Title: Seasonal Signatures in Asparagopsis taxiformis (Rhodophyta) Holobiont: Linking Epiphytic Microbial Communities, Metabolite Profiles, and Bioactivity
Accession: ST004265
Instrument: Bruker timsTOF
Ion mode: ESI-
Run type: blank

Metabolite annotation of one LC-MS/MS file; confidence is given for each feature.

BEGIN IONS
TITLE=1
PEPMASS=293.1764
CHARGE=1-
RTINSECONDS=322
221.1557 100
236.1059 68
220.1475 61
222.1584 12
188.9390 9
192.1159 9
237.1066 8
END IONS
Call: Composition C17H25O4-; not identified further. Estimated probability 1.00.
Peak assignments: m/z 220.1475 C14H20O2-•; m/z 221.1557 C14H21O2- (C3H4O2 lost); m/z 236.1059 C13H16O4-•

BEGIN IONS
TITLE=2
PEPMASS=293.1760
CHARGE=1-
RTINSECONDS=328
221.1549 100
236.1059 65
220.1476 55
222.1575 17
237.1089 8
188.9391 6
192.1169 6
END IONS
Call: Composition C17H25O4-; not identified further. Estimated probability 1.00.
Peak assignments: m/z 220.1476 C14H20O2-•; m/z 221.1549 C14H21O2- (C3H4O2 lost); m/z 236.1059 C13H16O4-•

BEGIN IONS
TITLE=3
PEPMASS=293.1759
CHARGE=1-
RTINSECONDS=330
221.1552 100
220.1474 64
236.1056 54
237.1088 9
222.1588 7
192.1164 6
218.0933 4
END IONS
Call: Composition C17H25O4-; not identified further. Estimated probability 1.00.
Peak assignments: m/z 220.1474 C14H20O2-•; m/z 221.1552 C14H21O2- (C3H4O2 lost); m/z 236.1056 C13H16O4-•

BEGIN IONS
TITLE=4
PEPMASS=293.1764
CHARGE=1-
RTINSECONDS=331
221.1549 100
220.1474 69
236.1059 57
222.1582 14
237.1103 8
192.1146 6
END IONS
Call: Composition C17H25O4-; not identified further. Estimated probability 1.00.
Peak assignments: m/z 220.1474 C14H20O2-•; m/z 221.1549 C14H21O2- (C3H4O2 lost); m/z 236.1059 C13H16O4-•

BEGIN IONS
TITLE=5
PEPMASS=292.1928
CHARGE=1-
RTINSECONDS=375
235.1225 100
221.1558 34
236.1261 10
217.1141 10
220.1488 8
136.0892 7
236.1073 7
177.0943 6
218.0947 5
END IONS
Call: Likely formula C17H27NO3 ([M-H]-, ion C17H26NO3-). Estimated probability 0.97.
Peak assignments: m/z 235.1225 C13H17NO3-•

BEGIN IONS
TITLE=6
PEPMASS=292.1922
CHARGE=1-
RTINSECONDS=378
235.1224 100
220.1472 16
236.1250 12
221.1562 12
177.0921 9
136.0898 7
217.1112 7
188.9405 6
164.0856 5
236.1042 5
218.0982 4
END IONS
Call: Likely formula C17H27NO3 ([M-H]-, ion C17H26NO3-). Estimated probability 0.97.
Peak assignments: m/z 177.0921 C11H13O2- (C6H13NO lost); m/z 220.1472 C14H20O2-•; m/z 235.1224 C13H17NO3-•

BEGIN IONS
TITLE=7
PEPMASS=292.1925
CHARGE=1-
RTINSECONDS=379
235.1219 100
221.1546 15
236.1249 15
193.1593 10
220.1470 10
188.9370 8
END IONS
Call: Likely formula C17H27NO3 ([M-H]-, ion C17H26NO3-). Estimated probability 0.97.
Peak assignments: m/z 193.1593 C13H21O- (C4H5NO2 lost); m/z 220.1470 C14H20O2-•; m/z 221.1546 C14H21O2- (C3H5NO lost); m/z 235.1219 C13H17NO3-•

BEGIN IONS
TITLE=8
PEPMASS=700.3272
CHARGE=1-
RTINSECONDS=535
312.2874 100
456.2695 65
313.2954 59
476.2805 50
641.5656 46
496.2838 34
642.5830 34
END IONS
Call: Level 4: C37H44FN7O6 | [M-H]-.

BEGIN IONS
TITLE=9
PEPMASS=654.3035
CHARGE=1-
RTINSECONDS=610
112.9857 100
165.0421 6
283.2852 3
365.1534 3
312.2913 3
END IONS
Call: Level 4: C33H40F3N7O4 | [M-H]-.
Peak assignments: m/z 112.9857 C2F3O2-

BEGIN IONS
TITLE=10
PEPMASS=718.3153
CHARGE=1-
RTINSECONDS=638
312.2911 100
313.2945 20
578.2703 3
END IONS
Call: Formula C38H44F3N7O2S ([M-H]-), rings plus double bonds: 19. No structure assigned.

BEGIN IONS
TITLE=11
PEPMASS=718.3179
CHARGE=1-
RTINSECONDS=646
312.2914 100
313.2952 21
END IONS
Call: Ion C37H42F2N7O6-; neutral C37H43F2N7O6, RDBE 19; structure open.
